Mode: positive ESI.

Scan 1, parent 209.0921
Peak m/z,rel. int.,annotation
55.0543,5,C4H7+
59.0493,8,C3H7O+
70.0654,16,C4H8N+
84.0447,5,C4H6NO+
84.0811,11,C5H10N+
86.0603,40,C4H8NO+
87.0443,8,C4H7O2+
94.0654,15,C6H8N+
101.0601,14,C5H9O2+
107.0495,23,C7H7O+
107.0856,4,C8H11+
109.0764,32,C6H9N2+
110.0716,13,
121.0652,9,C8H9O+ (C2H4N2O2 lost)
123.0922,25,C7H11N2+ (C3H2O3 lost)
136.0762,9,C8H10NO+ (C2H3NO2 lost)
137.1077,11,C8H13N2+ (C2O3 lost)
146.0605,9,C9H8NO+ (CH5NO2 lost)
149.0601,5,C9H9O2+ (CH4N2O lost)
149.0965,4,
150.0555,6,C8H8NO2+ (C2H5NO lost)
153.0663,5,C7H9N2O2+ (C3H4O lost)
163.0763,5,
163.0872,8,C9H11N2O+ (CH2O2 lost)
163.0956,7,
163.1122,5,
164.1187,7,
174.0557,4,C10H8NO2+ (H2O + NH3 lost)
181.0979,24,C9H13N2O2+ (CO lost)
191.0711,6,
191.0816,31,C10H11N2O2+ (H2O lost)
191.1074,6,
191.1184,11,
192.0661,10,C10H10NO3+ (NH3 lost)
192.1028,12,
209.0928,100,C10H13N2O3+ (precursor)
-> Likely formula C10H12N2O3 ([M+H]+, ion C10H13N2O3+). Collision energy 30.

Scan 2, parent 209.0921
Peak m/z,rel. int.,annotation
55.0544,11,C4H7+
59.0493,8,C3H7O+
70.0654,16,C4H8N+
84.0810,11,C5H10N+
86.0603,42,C4H8NO+
87.0443,7,C4H7O2+
89.0598,5,C4H9O2+
94.0655,22,C6H8N+
101.0601,17,C5H9O2+
107.0495,25,C7H7O+
109.0764,38,C6H9N2+
110.0714,11,
121.0651,8,C8H9O+ (C2H4N2O2 lost)
123.0921,23,C7H11N2+ (C3H2O3 lost)
136.0763,12,C8H10NO+ (C2H3NO2 lost)
137.1077,13,C8H13N2+ (C2O3 lost)
146.0605,9,C9H8NO+ (CH5NO2 lost)
149.0602,6,C9H9O2+ (CH4N2O lost)
149.0966,7,
150.0552,9,C8H8NO2+ (C2H5NO lost)
153.0664,5,C7H9N2O2+ (C3H4O lost)
163.0758,6,
163.0876,10,C9H11N2O+ (CH2O2 lost)
163.0955,5,
164.0713,6,C9H10NO2+ (CH3NO lost)
164.1186,7,
165.1391,5,
174.0553,6,C10H8NO2+ (H2O + NH3 lost)
181.0977,27,C9H13N2O2+ (CO lost)
181.1344,6,
191.0818,25,C10H11N2O2+ (H2O lost)
191.1075,7,
191.1187,10,
192.0663,19,C10H10NO3+ (NH3 lost)
192.1028,13,
209.0921,100,C10H13N2O3+ (precursor)
-> Likely formula C10H12N2O3 ([M+H]+, ion C10H13N2O3+). Collision energy 30.

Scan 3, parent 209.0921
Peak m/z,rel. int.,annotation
55.0544,7,C4H7+
59.0493,7,C3H7O+
70.0654,30,C4H8N+
83.0493,5,C5H7O+
84.0447,6,C4H6NO+
84.0811,22,C5H10N+
86.0603,7,C4H8NO+
87.0444,6,C4H7O2+
94.0655,32,C6H8N+
101.0600,20,C5H9O2+
109.0764,30,C6H9N2+
120.0447,6,C7H6NO+ (C3H7NO2 lost)
121.0652,8,C8H9O+ (C2H4N2O2 lost)
124.0396,6,C6H6NO2+ (C4H7NO lost)
125.0430,5,
136.0761,16,C8H10NO+ (C2H3NO2 lost)
137.1078,100,C8H13N2+ (C2O3 lost)
146.0608,13,C9H8NO+ (CH5NO2 lost)
149.0603,8,C9H9O2+ (CH4N2O lost)
150.0554,7,C8H8NO2+ (C2H5NO lost)
163.0871,14,C9H11N2O+ (CH2O2 lost)
164.0713,7,C9H10NO2+ (CH3NO lost)
174.0556,9,C10H8NO2+ (H2O + NH3 lost)
181.0979,31,C9H13N2O2+ (CO lost)
191.0711,7,
191.0821,15,C10H11N2O2+ (H2O lost)
191.1186,15,
192.0664,21,C10H10NO3+ (NH3 lost)
209.0928,94,C10H13N2O3+ (precursor)
-> Likely formula C10H12N2O3 ([M+H]+, ion C10H13N2O3+). Collision energy 30.

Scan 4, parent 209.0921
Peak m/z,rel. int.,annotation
55.0544,10,C4H7+
59.0493,6,C3H7O+
70.0654,29,C4H8N+
84.0810,19,C5H10N+
86.0602,6,C4H8NO+
87.0443,7,C4H7O2+
94.0654,26,C6H8N+
101.0600,19,C5H9O2+
109.0763,28,C6H9N2+
110.0715,6,
121.0649,6,C8H9O+ (C2H4N2O2 lost)
124.0397,7,C6H6NO2+ (C4H7NO lost)
136.0764,12,C8H10NO+ (C2H3NO2 lost)
137.1078,100,C8H13N2+ (C2O3 lost)
146.0607,12,C9H8NO+ (CH5NO2 lost)
149.0601,6,C9H9O2+ (CH4N2O lost)
150.0552,8,C8H8NO2+ (C2H5NO lost)
163.0869,7,C9H11N2O+ (CH2O2 lost)
163.1125,6,
163.1236,6,
174.0555,7,C10H8NO2+ (H2O + NH3 lost)
181.0976,24,C9H13N2O2+ (CO lost)
191.0813,15,
191.1185,14,
192.0666,17,C10H10NO3+ (NH3 lost)
192.1026,8,
209.0928,79,C10H13N2O3+ (precursor)
-> Likely formula C10H12N2O3 ([M+H]+, ion C10H13N2O3+). Collision energy 30.

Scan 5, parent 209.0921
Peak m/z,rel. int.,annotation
55.0545,10,C4H7+
59.0494,6,C3H7O+
70.0655,17,C4H8N+
84.0809,12,C5H10N+
86.0603,37,C4H8NO+
86.0966,5,
87.0444,9,C4H7O2+
94.0654,13,C6H8N+
101.0601,14,C5H9O2+
107.0495,22,C7H7O+
109.0765,37,C6H9N2+
110.0717,14,
121.0651,10,C8H9O+ (C2H4N2O2 lost)
123.0921,29,C7H11N2+ (C3H2O3 lost)
135.1168,5,
136.0762,11,C8H10NO+ (C2H3NO2 lost)
137.1078,8,C8H13N2+ (C2O3 lost)
146.0609,10,C9H8NO+ (CH5NO2 lost)
149.0599,6,C9H9O2+ (CH4N2O lost)
149.0965,5,
150.0553,7,C8H8NO2+ (C2H5NO lost)
153.0660,5,C7H9N2O2+ (C3H4O lost)
163.0762,6,
163.0870,7,C9H11N2O+ (CH2O2 lost)
164.0714,6,C9H10NO2+ (CH3NO lost)
164.1187,13,
165.1388,5,
177.0549,6,
181.0978,28,C9H13N2O2+ (CO lost)
181.1341,8,
191.0711,7,
191.0820,29,C10H11N2O2+ (H2O lost)
191.1185,17,
192.0665,13,C10H10NO3+ (NH3 lost)
192.1026,9,
209.0928,100,C10H13N2O3+ (precursor)
-> Likely formula C10H12N2O3 ([M+H]+, ion C10H13N2O3+). Collision energy 30.

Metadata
MS platform: Thermo Orbitrap Exploris 480
Sample metadata: material: feces; clinical group: ME/CFS patient; extract: 50% methanol, C18 solid phase extraction; condition: MECFS; chromatography: Reversed phase; CORTECS UPLC T3 (50 x 2.1mm, 1.6um)
Project: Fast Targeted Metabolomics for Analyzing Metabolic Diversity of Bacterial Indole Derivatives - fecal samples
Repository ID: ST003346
